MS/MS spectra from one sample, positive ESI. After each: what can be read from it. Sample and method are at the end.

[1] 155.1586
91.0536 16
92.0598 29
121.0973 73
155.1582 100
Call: Not annotated. Retention time: 2.8 min.

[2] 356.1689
117.0539 11 C5H9O3+
178.0853 3 C10H12NO2+
224.0906 28 C11H14NO4+
225.0938 2
282.1324 3 C14H20NO5+ loss of C3H6O2
338.1210 2
338.1581 1 C17H24NO6+ loss of H2O
356.1685 100 precursor
Call: C17H26NO7+; most likely C17H25NO7 as [M+H]+. No structure assigned. (p = 0.78). Retention time: 2.8 min.

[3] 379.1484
258.9742 3
280.1901 3
281.1921 15
287.0988 3 C12H17NO7+•
301.1136 3 C13H19NO7+•
305.1115 6 C15H17N2O5+ loss of C3H6O2
305.1474 3 C16H21N2O4+ loss of C2H2O3
315.1264 3
317.1473 6 C17H21N2O4+ loss of CH2O3
319.1279 6 C16H19N2O5+ loss of C2H4O2
333.1044 4
333.1425 9 C17H21N2O5+ loss of CH2O2
334.1272 4 C17H20NO6+ loss of CH3NO
335.1592 7 C17H23N2O5+ loss of CO2
343.1263 5 C18H19N2O5+ loss of 2 H2O
347.1226 5 C17H19N2O6+ loss of CH4O
347.1608 4
361.0442 13
361.0970 3
361.1383 27 C18H21N2O6+ loss of H2O
361.1761 9
379.1463 100 precursor
Call: Composition C18H23N2O7+; not identified further. (p = 0.93). Retention time: 3.0 min.

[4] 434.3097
174.1478 1 C9H20NO2+
300.2151 3 C16H30NO4+
318.2257 2 C16H32NO5+
416.2980 10 C22H42NO6+ loss of H2O
417.3010 2
434.3078 100 precursor
Call: Ion formula probably C22H44NO7+. (p = 0.51). Retention time: 3.8 min.
Candidates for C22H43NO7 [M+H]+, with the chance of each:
  CCC1OC(=O)C(C)C(O)C(C)C(O)C(C)(O)CC(C)CN(C)C(C)C(O)C1(C)O 47%
  something else 53%

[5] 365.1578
203.1053 4 C13H15O2+
217.1212 4 C14H17O2+
227.1065 4
231.1359 5 C15H19O2+
241.1216 4 C16H17O2+
245.1147 6
255.1362 5 C17H19O2+
259.1307 8 C16H19O3+
273.1084 5
273.1467 9 C17H21O3+ loss of C2H4O4
283.1318 6 C18H19O3+ loss of CH6O4
287.1268 8 C17H19O4+ loss of C2H6O3
291.1192 5
301.1421 12 C18H21O4+ loss of CH2O2 + H2O
305.1354 7 C17H21O5+ loss of C2H4O2
319.1508 11
329.1367 9 C19H21O5+ loss of 2 H2O
329.1734 4
333.1317 4 C18H21O6+ loss of CH4O
347.1475 17 C19H23O6+ loss of H2O
347.1844 7
365.1557 100 precursor
Call: C19H25O7+; most likely C19H24O7 as [M+H]+. No structure assigned. (p = 0.95). Retention time: 5.3 min.

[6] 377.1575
243.1370 5 C16H19O2+
247.1311 4 C15H19O3+
257.1154 5 C16H17O3+
271.1305 6 C17H19O3+
285.1466 7 C18H21O3+ loss of C2H4O4
289.1410 4 C17H21O4+ loss of C3H4O3
299.1283 5
299.1627 4 C19H23O3+ loss of CH2O4
303.1225 4
303.1555 4
313.1419 8 C19H21O4+ loss of CH2O2 + H2O
313.1780 4
317.1378 7
317.1733 5
331.1532 9 C19H23O5+ loss of CH2O2
331.1885 4
341.1340 4
341.1771 4
345.1309 4 C19H21O6+ loss of CH4O
359.1470 12 C20H23O6+ loss of H2O
359.1840 9
377.1552 100 precursor
Call: Composition C20H25O7+; not identified further. (p = 0.99). Retention time: 5.7 min.

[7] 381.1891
131.0694 38 C6H11O3+
151.0742 12 C9H11O2+
165.0901 26 C10H13O2+
193.1212 15 C12H17O2+
215.1053 13 C14H15O2+
217.1210 16 C14H17O2+
219.1006 13 C13H15O3+
221.1517 17 C14H21O2+
233.1148 14
235.1312 17 C14H19O3+
257.1512 14 C17H21O2+
289.1414 17 C17H21O4+ loss of C3H8O3
289.1776 13 C18H25O3+ loss of C2H4O4
299.1624 14 C19H23O3+ loss of CH6O4
303.1560 27
317.1714 24
335.1843 26 C19H27O5+ loss of CH2O2
345.1284 15
345.1662 18
363.1382 14
363.1776 26 C20H27O6+ loss of H2O
381.1894 100 precursor
Call: C20H29O7+; most likely C20H28O7 as [M+H]+. No structure assigned. (p = 0.91). Retention time: 5.8 min.

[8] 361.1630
161.0956 3 C11H13O+
187.1112 3 C13H15O+
227.1054 3 C15H15O2+
241.1214 4 C16H17O2+
255.1372 4 C17H19O2+
269.1523 6 C18H21O2+ loss of C2H4O4
273.1469 4 C17H21O3+ loss of C3H4O3
283.1324 5
287.1267 4 C17H19O4+ loss of C3H6O2
287.1610 5
297.1477 7 C19H21O3+ loss of CH2O2 + H2O
297.1831 3
299.1630 4 C19H23O3+ loss of CH2O3
301.1425 7 C18H21O4+ loss of C2H4O2
315.1584 12 C19H23O4+ loss of CH2O2
315.1945 3
317.1720 3 C19H25O4+ loss of CO2
325.1421 5 C20H21O4+ loss of 2 H2O
325.1785 3
343.1529 13 C20H23O5+ loss of H2O
343.1897 7
361.1618 100 precursor
Call: Composition C20H25O6+; not identified further. (p = 0.99). Retention time: 5.9 min.

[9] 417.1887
103.0383 4 C4H7O3+
189.0896 4 C12H13O2+
241.1211 3 C16H17O2+
279.1368 4 C19H19O2+
297.1457 5 C19H21O3+
307.1674 4 C21H23O2+
311.1623 6 C20H23O3+
325.1407 5 C20H21O4+ loss of C3H8O3
325.1772 6 C21H25O3+ loss of C2H4O4
329.1720 4 C20H25O4+ loss of C3H4O3
335.1620 5 C22H23O3+ loss of CH6O4
339.1569 5 C21H23O4+ loss of C2H6O3
343.1516 5 C20H23O5+ loss of C3H6O2
353.1715 7 C22H25O4+ loss of CH2O2 + H2O
355.1504 4
357.1674 6 C21H25O5+ loss of C2H4O2
371.1821 7 C22H27O5+ loss of CH2O2
373.1588 6
399.1350 6
399.1776 12 C23H27O6+ loss of H2O
399.2232 5
417.1906 100 precursor
Call: Ion formula probably C23H29O7+. (p = 0.65). Retention time: 6.1 min.

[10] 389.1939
187.1106 3 C13H15O+
255.1366 3 C17H19O2+
269.1527 3 C18H21O2+
283.1672 4 C19H23O2+
297.1462 5 C19H21O3+ loss of C3H8O3
297.1795 3
311.1624 4 C20H23O3+ loss of C2H6O3
315.1570 4 C19H23O4+ loss of C3H6O2
325.1769 7 C21H25O3+ loss of CH2O2 + H2O
329.1726 5 C20H25O4+ loss of C2H4O2
343.1510 4 C20H23O5+ loss of C2H6O
343.1876 7 C21H27O4+ loss of CH2O2
345.1652 4
353.1141 3
353.1708 6
353.2085 3
357.1308 3
357.1679 4 C21H25O5+ loss of CH4O
371.1448 7
371.1825 12 C22H27O5+ loss of H2O
371.2190 4
389.1917 100 precursor
Call: Composition C22H29O6+; not identified further. (p = 1.00). Retention time: 6.8 min.

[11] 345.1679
203.1046 2 C13H15O2+
215.1055 3 C14H15O2+
243.1358 3 C16H19O2+
253.1187 3
253.1558 3
257.1521 3 C17H21O2+ loss of C3H4O3
267.1364 4 C18H19O2+ loss of C2H6O3
271.0950 3 C16H15O4+ loss of C4H10O
271.1298 3
271.1671 4 C18H23O2+ loss of C2H2O3
281.1532 5
285.1476 7 C18H21O3+ loss of C2H4O2
285.1812 3
299.1263 2 C18H19O4+ loss of C2H6O
299.1626 11 C19H23O3+ loss of CH2O2
299.1978 2
309.1469 3 C20H21O3+ loss of 2 H2O
313.1427 3 C19H21O4+ loss of CH4O
327.1212 3
327.1570 13 C20H23O4+ loss of H2O
327.1939 4
345.1668 100 precursor
Call: Composition C20H25O5+; not identified further. (p = 0.99). Retention time: 6.8 min.

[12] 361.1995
127.0382 25 C6H7O3+
203.1062 3 C13H15O2+
241.1208 4 C16H17O2+
255.1362 3 C17H19O2+
269.1520 8 C18H21O2+ loss of C3H8O3
273.1101 8 C16H17O4+ loss of C5H12O
283.1675 5 C19H23O2+ loss of C2H6O3
287.1249 5
287.1608 3
297.1502 4
297.1794 4
301.1469 5
301.1744 5
305.1357 3 C17H21O5+ loss of C4H8
311.1620 5 C20H23O3+ loss of CH6O2
315.1585 6
315.1944 7 C20H27O3+ loss of CH2O2
325.1613 7
329.1722 14 C20H25O4+ loss of CH4O
343.1530 6
343.1897 9
361.1990 100 precursor
Call: Composition C21H29O5+; not identified further. (p = 0.99). Retention time: 7.5 min.

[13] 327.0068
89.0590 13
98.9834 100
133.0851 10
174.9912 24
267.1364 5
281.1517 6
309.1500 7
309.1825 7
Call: Composition C9H19Cl3O4P+; not identified further. Likely class: Organic phosphoric acids and derivatives. (p = 0.98). Retention time: 8.2 min.
Candidates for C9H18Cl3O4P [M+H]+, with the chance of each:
  Tris(1-chloro-2-propyl)phosphate, CC(CCl)OP(=O)(OC(C)CCl)OC(C)CCl 28%
  bis(1-chloropropan-2-yl) 2-chloropropyl phosphate, CC(Cl)COP(=O)(OC(C)CCl)OC(C)CCl 5%
  Tris(2-chloropropyl) phosphate, CC(Cl)COP(=O)(OCC(C)Cl)OCC(C)Cl 4%
  something else 63%

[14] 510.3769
104.1065 1 C5H14NO+
184.0725 1
196.1320 3 C11H18NO2+
226.1425 1 C12H20NO3+
430.3199 1
474.3550 1 C29H48NO4+ loss of 2 H2O
492.3653 15 C29H50NO5+ loss of H2O
493.3680 2
510.3756 100 precursor
Call: Composition C29H52NO6+; not identified further. (p = 0.99). Retention time: 8.6 min.
Candidates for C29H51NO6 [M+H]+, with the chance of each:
  CCCCCCCCCCCCCCCCCC1(C)OC(=O)C(CN2C(=O)CCC2C(=O)OC)C1O 11%
  CCCCCCCC(O)CCCCCCC(C(=O)O)C(O)CCC1(O)CC(CC2=CCN=C2)CC1O 7%
  something else 82%

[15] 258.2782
58.0647 2 C3H8N+
214.0403 1
238.0399 1
240.2674 3 C16H34N+ loss of H2O
258.2778 100 precursor
Call: C16H36NO+; most likely C16H35NO as [M+H]+. No structure assigned. (p = 0.90). Retention time: 8.6 min.
Candidates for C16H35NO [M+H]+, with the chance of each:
  1-(tridecylamino)propan-2-ol, CCCCCCCCCCCCCNCC(C)O 15%
  1-(dimethylamino)tetradecan-3-ol, CCCCCCCCCCCC(O)CCN(C)C 3%
  something else 82%

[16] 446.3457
96.0961 1
107.0844 1 C8H11+
121.1003 1 C9H13+
144.1003 1 C7H14NO2+
147.0784 1
223.1447 1
236.1470 1 C10H22NO5+
277.3138 1
285.2392 1
290.2133 1
348.2860 1
410.1272 1
414.1823 1
428.3238 1
431.9937 1
446.3447 100 precursor
Call: Level 3: LDGTS 14:0 | C24H47NO6 | [M+H]+. Branching and the place of the chain on the backbone are not determined. Retention time: 8.7 min.

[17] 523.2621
117.0538 42 C5H9O3+
139.0358 6 C5H8NaO3+
176.9914 10 C3H7NaO5P+
195.0018 100 C3H9NaO6P+
311.2565 13 C19H35O3+
323.0849 8 C10H21NaO8P+
329.2670 6 C19H37O4+
333.2381 7
351.2484 5 C19H36NaO4+
369.2591 7 C19H38NaO5+
443.3317 15
Call: C22H45NaO10P+; most likely C22H45O10P as [M+Na]+. No structure assigned. (p = 0.97). Retention time: 9.2 min.

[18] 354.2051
253.1083 3
254.1165 2 C16H16NO2+
266.1157 3 C17H16NO2+ loss of C5H12O
294.1486 2
308.1990 3 C21H26NO+ loss of CH2O2
336.1940 50 C22H26NO2+ loss of H2O
354.2047 100 precursor
Call: Composition C22H28NO3+; not identified further. (p = 1.00). Retention time: 9.3 min.

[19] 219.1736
121.1008 1 C9H13+ loss of C6H10O
131.0853 1 C10H11+ loss of C5H12O
135.0800 1 C9H11O+ loss of C6H12
135.1160 1 C10H15+ loss of C5H8O
145.1001 1 C11H13+ loss of C4H10O
149.0959 1 C10H13O+ loss of C5H10
149.1322 1 C11H17+ loss of C4H6O
159.0793 1
159.1160 2 C12H15+ loss of C3H8O
163.1107 2 C11H15O+ loss of C4H8
163.1479 1 C12H19+ loss of C3H4O
173.0951 1
173.1318 1 C13H17+ loss of C2H6O
177.0897 1
177.1268 1 C12H17O+ loss of C3H6
191.1047 1
201.0897 1
201.1266 1
201.1623 2 C15H21+ loss of H2O
203.1413 2 C14H19O+ loss of CH4
204.0923 1
219.1731 100 precursor
Call: Composition C15H23O+; not identified further. (p = 1.00). Retention time: 9.8 min.
Candidates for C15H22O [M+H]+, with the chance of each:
  Solavetivone, C=C(C)C1CCC2(C1)C(C)=CC(=O)CC2C 7%
  Nootkatone, C=C(C)C1CCC2=CC(=O)CC(C)C2(C)C1 4%
  C=C(C)C1CC2(C)C(=O)C3(C)CCC2C1C3 4%
  something else 85%

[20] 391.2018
71.0850 7 C5H11+
251.0455 100 C12H12O4P+
321.1234 53 C17H22O4P+ loss of C5H10
391.1979 11 precursor
Call: C22H32O4P+; most likely C22H31O4P as [M+H]+. No structure assigned. (p = 0.98). Retention time: 10.8 min.
Candidates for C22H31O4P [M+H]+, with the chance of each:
  bis[4-(2-methylbutan-2-yl)phenyl] hydrogen phosphate, CCC(C)(C)c1ccc(OP(=O)(O)Oc2ccc(C(C)(C)CC)cc2)cc1 21%
  Isodecyl diphenyl phosphate, CC(C)CCCCCCCOP(=O)(Oc1ccccc1)Oc1ccccc1 4%
  something else 75%

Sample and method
Source given for the study: environmental samples
Instrument: LTQ Orbitrap Elite
Sample: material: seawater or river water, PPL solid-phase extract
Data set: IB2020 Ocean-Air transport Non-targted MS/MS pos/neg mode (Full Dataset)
